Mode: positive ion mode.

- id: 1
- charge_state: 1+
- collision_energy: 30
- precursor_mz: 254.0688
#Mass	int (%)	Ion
57.034	12	C3H5O+
73.029	17	C3H5O2+
84.045	18	C4H6NO+
85.029	12	C4H5O2+
97.029	12	C5H5O2+
100.022	29	C4H6NS+
115.039	17	C5H7O3+
120.102	17	C5H14NO2+
121.105	12
122.027	100	C3H8NO2S+
122.106	11
126.022	51	C2H8NO3S+
130.050	18	C5H8NO3+
133.050	26	C5H9O4+
146.027	56	C5H8NO2S+
158.027	9	C6H8NO2S+ loss of C2H8O4
172.043	24	C7H10NO2S+ loss of CH6O4
174.112	9	C8H16NO3+ loss of SO3
192.032	23	C6H10NO4S+ loss of C2H6O2
200.037	7	C8H10NO3S+ loss of 3 H2O
218.048	15	C8H12NO4S+ loss of 2 H2O
238.038	22	C7H12NO6S+ loss of CH4
Annotation: Likely formula C8H15NO6S ([M+H]+, ion C8H16NO6S+). Eluted at 97 s.
Possible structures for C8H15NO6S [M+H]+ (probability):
  Ribose-cysteine, O=C(O)C1CSC(C(O)C(O)C(O)CO)N1 21%
  O=C(O)C(CS)NC1OCC(O)C(O)C1O 14%
  O=C(O)C(CS)NC1OC(CO)C(O)C1O 13%
  something else 52%

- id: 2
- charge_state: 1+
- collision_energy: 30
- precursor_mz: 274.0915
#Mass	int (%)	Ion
60.045	19	C2H6NO+
84.045	9	C4H6NO+
84.081	25	C5H10N+
97.029	15	C5H5O2+
103.039	10	C4H7O3+
121.029	100	C7H5O2+
130.032	13
130.086	17	C6H12NO2+
132.102	25
144.102	33	C7H14NO2+
150.055	18	C8H8NO2+
151.039	22	C8H7O3+
166.050	12	C8H8NO3+
167.034	50	C8H7O4+
172.060	12	C7H10NO4+
176.038	12
178.050	10	C9H8NO3+ loss of C2H8O4
179.034	15	C9H7O4+ loss of C2H9NO3
196.060	18	C9H10NO4+ loss of C2H6O3
197.044	41	C9H9O5+ loss of C2H7NO2
214.071	14	C9H12NO5+ loss of C2H4O2
274.092	10	C11H16NO7+ (precursor)
Annotation: The ion is C11H16NO7+. Eluted at 97 s.

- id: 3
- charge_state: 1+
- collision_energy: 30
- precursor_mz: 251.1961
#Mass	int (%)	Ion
102.092	5	C5H12NO+
120.102	100	C5H14NO2+
Annotation: Ion formula probably C11H27N2O4+. Another ion of the same compound would help confirm this. Eluted at 98 s.

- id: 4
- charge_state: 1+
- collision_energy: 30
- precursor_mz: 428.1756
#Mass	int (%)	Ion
73.029	4	C3H5O2+
74.061	22	C3H8NO+
75.045	32	C3H7O2+
85.029	62	C4H5O2+
91.039	6	C3H7O3+
97.029	13	C5H5O2+
102.055	16	C4H8NO2+
116.071	5	C5H10NO2+
120.066	100	C4H10NO3+
122.027	8
127.039	20	C6H7O3+
129.055	7	C6H9O3+
130.050	18	C5H8NO3+
145.050	25	C6H9O4+
177.033	22
186.076	7	C8H12NO4+
230.102	5	C10H16NO5+
231.043	13
235.020	5
248.113	5	C10H18NO6+
298.052	5
Annotation: Likely formula C16H29NO12 ([M+H]+, ion C16H30NO12+). Likely class: Organooxygen compounds. Eluted at 99 s.
Possible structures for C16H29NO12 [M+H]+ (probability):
  CC(OC1OC(C)C(O)C(OC2OC(CO)C(O)C(O)C2O)C1O)C(N)C(=O)O 6%
  CC(OC1OC(C)C(O)C(O)C1OC1OC(CO)C(O)C(O)C1O)C(N)C(=O)O (in silico) 5%
  something else 89%

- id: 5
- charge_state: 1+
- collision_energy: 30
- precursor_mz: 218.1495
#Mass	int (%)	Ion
60.082	13	C3H10N+
98.060	17
102.092	22
114.055	8	C5H8NO2+
116.071	6	C5H10NO2+
148.060	4
159.076	6	C6H11N2O3+ loss of C3H9N
201.123	100	C9H17N2O3+ loss of NH3
202.127	6
218.150	17	C9H20N3O3+ (precursor)
Annotation: C9H20N3O3, [M]+: 1-carboxy-1-(trimethyl-l4-azaneyl)-4-ureidobutan-1-ylium or an isomer (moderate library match). C[N+](C)(C)C(CCCNC(N)=O)C(=O)O. Eluted at 99 s.

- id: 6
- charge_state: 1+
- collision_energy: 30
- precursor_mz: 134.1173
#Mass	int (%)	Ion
102.092	79	C5H12NO+ loss of CH4O
134.117	100	C6H16NO2+ (precursor)
Annotation: The ion is C6H16NO2+. Eluted at 99 s.

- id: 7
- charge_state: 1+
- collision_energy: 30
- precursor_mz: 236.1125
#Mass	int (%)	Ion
60.082	5	C3H10N+
86.060	15	C4H8NO+
87.044	12	C4H7O2+
97.029	10	C5H5O2+
98.060	9	C5H8NO+
100.112	4	C6H14N+
104.071	5	C4H10NO2+
104.107	8	C5H14NO+
114.055	4	C5H8NO2+
118.086	9	C5H12NO2+
120.102	39	C5H14NO2+
131.086	13
132.066	5	C5H10NO3+
144.102	4	C7H14NO2+ loss of C2H4O4
164.070	7	C9H10NO2+ loss of H8O4
182.081	25	C9H12NO3+ loss of 3 H2O
200.092	36	C9H14NO4+ loss of 2 H2O
218.102	100	C9H16NO5+ loss of H2O
219.106	5
236.115	9	C9H18NO6+ (precursor)
Annotation: Likely formula C9H17NO6 ([M+H]+, ion C9H18NO6+). Likely class: Carboxylic acids and derivatives. Eluted at 100 s.

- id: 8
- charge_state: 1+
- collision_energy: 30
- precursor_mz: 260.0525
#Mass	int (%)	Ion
60.082	14	C3H10N+
70.066	11	C4H8N+
84.045	9	C4H6NO+
84.081	10	C5H10N+
85.029	37	C4H5O2+
88.040	9	C3H6NO2+
97.029	23	C5H5O2+
98.985	100	C2H4KO2+
114.055	13	C5H8NO2+
116.995	10	C2H6KO3+
118.086	34	C5H12NO2+
127.039	15	C6H7O3+
127.050	9
144.077	13
144.102	12
145.050	10	C6H9O4+
153.066	32
183.076	25
185.154	26
201.035	10
201.087	12
215.139	12
Annotation: Likely formula C8H15NO6 ([M+K]+, ion C8H15KNO6+). Another ion of the same compound would help confirm this. Eluted at 101 s.

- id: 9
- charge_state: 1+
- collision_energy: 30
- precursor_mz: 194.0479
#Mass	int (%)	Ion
86.990	4	C3H3OS+
90.055	9	C3H8NO2+
100.022	38	C4H6NS+ loss of C2H6O4
105.001	6	C3H5O2S+ loss of C3H7NO2
112.022	12	C5H6NS+ loss of CH6O4
118.032	6	C4H8NOS+ loss of C2H4O3
130.032	17	C5H8NOS+ loss of CH2O2 + H2O
146.027	100	C5H8NO2S+ loss of CH4O2
148.043	9	C5H10NO2S+ loss of CH2O2
158.027	63	C6H8NO2S+ loss of 2 H2O
159.011	5	C6H7O3S+ loss of H2O + NH3
176.038	11	C6H10NO3S+ loss of H2O
194.048	15	C6H12NO4S+ (precursor)
Annotation: Likely formula C6H11NO4S ([M+H]+, ion C6H12NO4S+). Likely class: Carboxylic acids and derivatives. Eluted at 101 s.
Possible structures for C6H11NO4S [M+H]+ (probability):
  2-(1,2-dihydroxyethyl)-1,3-thiazolidine-4-carboxylic acid, O=C(O)C1CSC(C(O)CO)N1 11%
  something else 89%

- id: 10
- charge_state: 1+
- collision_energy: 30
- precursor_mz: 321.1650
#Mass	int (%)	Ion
60.082	32	C3H10N+
84.045	2	C4H6NO+
97.029	2	C5H5O2+
102.055	6	C4H8NO2+
102.092	3	C5H12NO+
114.055	17	C5H8NO2+
118.050	25	C4H8NO3+
130.050	20	C5H8NO3+
132.102	6	C6H14NO2+
134.045	6	C4H8NO4+
159.076	6	C6H11N2O3+
178.143	2	C8H20NO3+
190.107	24	C8H16NO4+
191.066	2	C6H11N2O5+
216.086	4	C9H14NO5+
234.096	4
244.081	50	C10H14NO6+ loss of C3H11NO
262.092	53	C10H16NO7+ loss of C3H9N
263.095	4
304.067	4
321.165	100	C13H25N2O7+ (precursor)
Annotation: The ion is C13H25N2O7+. Eluted at 102 s.

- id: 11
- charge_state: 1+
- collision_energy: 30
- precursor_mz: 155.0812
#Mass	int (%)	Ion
109.076	4	C6H9N2+ loss of CH2O2
110.072	1
110.084	2
111.092	1	C6H11N2+ loss of CO2
137.071	1	C7H9N2O+ loss of H2O
155.081	100	C7H11N2O2+ (precursor)
Annotation: The ion is C7H11N2O2+. Eluted at 103 s.

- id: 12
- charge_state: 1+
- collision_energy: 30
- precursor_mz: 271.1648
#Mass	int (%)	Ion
84.081	4	C5H10N+
94.066	14	C6H8N+
102.092	8	C5H12NO+
134.118	100	C6H16NO2+
138.022	4
155.081	7	C7H11N2O2+
Annotation: Ion formula probably C13H23N2O4+. Eluted at 103 s.

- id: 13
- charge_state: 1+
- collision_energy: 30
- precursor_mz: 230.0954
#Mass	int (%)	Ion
60.082	34	C3H10N+ protonated trimethylamine
127.032	100	C5H7N2S+
186.106	59	C8H16N3S+ loss of CO2
230.096	14	C9H16N3O2S+ (precursor)
Annotation: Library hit: Ergothioneine; C9H16N3O2S; [M]+; C[N+](C)(C)C(Cc1c[nH]c(=S)[nH]1)C(=O)O. Compound class: Organic acids and derivatives / Carboxylic acids and derivatives. Eluted at 103 s.

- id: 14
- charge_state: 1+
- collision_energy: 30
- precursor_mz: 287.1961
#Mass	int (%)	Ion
144.102	100	C7H14NO2+
145.105	5
Annotation: The ion is C14H27N2O4+. Likely class: Carboxylic acids and derivatives. Eluted at 103 s.

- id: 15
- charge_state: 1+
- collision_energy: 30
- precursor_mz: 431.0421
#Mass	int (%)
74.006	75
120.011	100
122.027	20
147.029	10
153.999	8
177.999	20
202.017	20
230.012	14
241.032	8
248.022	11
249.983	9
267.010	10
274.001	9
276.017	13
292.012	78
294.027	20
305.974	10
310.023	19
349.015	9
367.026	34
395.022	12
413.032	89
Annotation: Not annotated. Eluted at 103 s.

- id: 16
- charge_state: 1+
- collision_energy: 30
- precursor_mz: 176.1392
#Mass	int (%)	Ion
60.081	8	C3H10N+
70.066	51	C4H8N+
85.040	25	C3H5N2O+ loss of C4H13NO
88.022	6
100.022	5
112.076	97	C6H10NO+ loss of CH8N2O
113.079	13
116.071	24	C5H10NO2+ loss of C2H8N2
117.066	100	C4H9N2O2+ loss of C3H9N
128.951	17
129.102	7	C6H13N2O+ loss of CH5NO
130.032	11
130.086	7	C6H12NO2+ loss of CH6N2
134.027	7
135.945	7
146.027	6
146.961	24
153.956	11
158.027	24
158.081	5
159.076	5
176.140	5	C7H18N3O2+ (precursor)
Annotation: The ion is C7H18N3O2+. Eluted at 103 s.

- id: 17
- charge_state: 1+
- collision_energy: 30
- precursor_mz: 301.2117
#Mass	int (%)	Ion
143.081	6	C6H11N2O2+
158.117	100	C8H16NO2+
159.121	5
Annotation: Ion formula probably C15H29N2O4+. Eluted at 104 s.

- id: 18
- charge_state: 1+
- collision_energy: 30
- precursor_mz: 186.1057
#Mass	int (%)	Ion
60.082	13	C3H10N+
127.032	33	C5H7N2S+ loss of C3H9N
186.106	100	C8H16N3S+ (precursor)
Annotation: The ion is C8H16N3S+. May be an in-source fragment. Eluted at 104 s.

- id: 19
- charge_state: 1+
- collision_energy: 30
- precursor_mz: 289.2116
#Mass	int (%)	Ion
146.117	100	C7H16NO2+
147.121	5
Annotation: The ion is C14H29N2O4+. Likely class: Carboxylic acids and derivatives. Eluted at 105 s.

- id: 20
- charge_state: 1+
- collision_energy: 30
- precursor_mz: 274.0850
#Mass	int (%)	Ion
58.066	11	C3H8N+
60.081	17	C3H10N+
121.029	4	C7H5O2+
125.017	8	C5H5N2S+
144.102	10	C7H14NO2+
158.027	9	C6H8NO2S+
158.117	8	C8H16NO2+
159.076	4	C6H11N2O3+
169.006	9	C6H5N2O2S+
176.038	5	C6H10NO3S+ loss of C4H6N2O
228.080	100	C9H14N3O2S+ loss of CH2O2
229.083	7
274.086	5	C10H16N3O4S+ (precursor)
Annotation: Level 4: C10H15N3O4S | [M+H]+. Eluted at 105 s.

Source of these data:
Source: Mus musculus
Mass spectrometer: Thermo Q Exactive Orbitrap
Strain: C57BL/6
Time: day 21 after surgery
Method: positive mode
Treatment: unilateral ischemia-reperfusion (UIR)
Material: kidney
This injection: surgery: UIR
Dataset: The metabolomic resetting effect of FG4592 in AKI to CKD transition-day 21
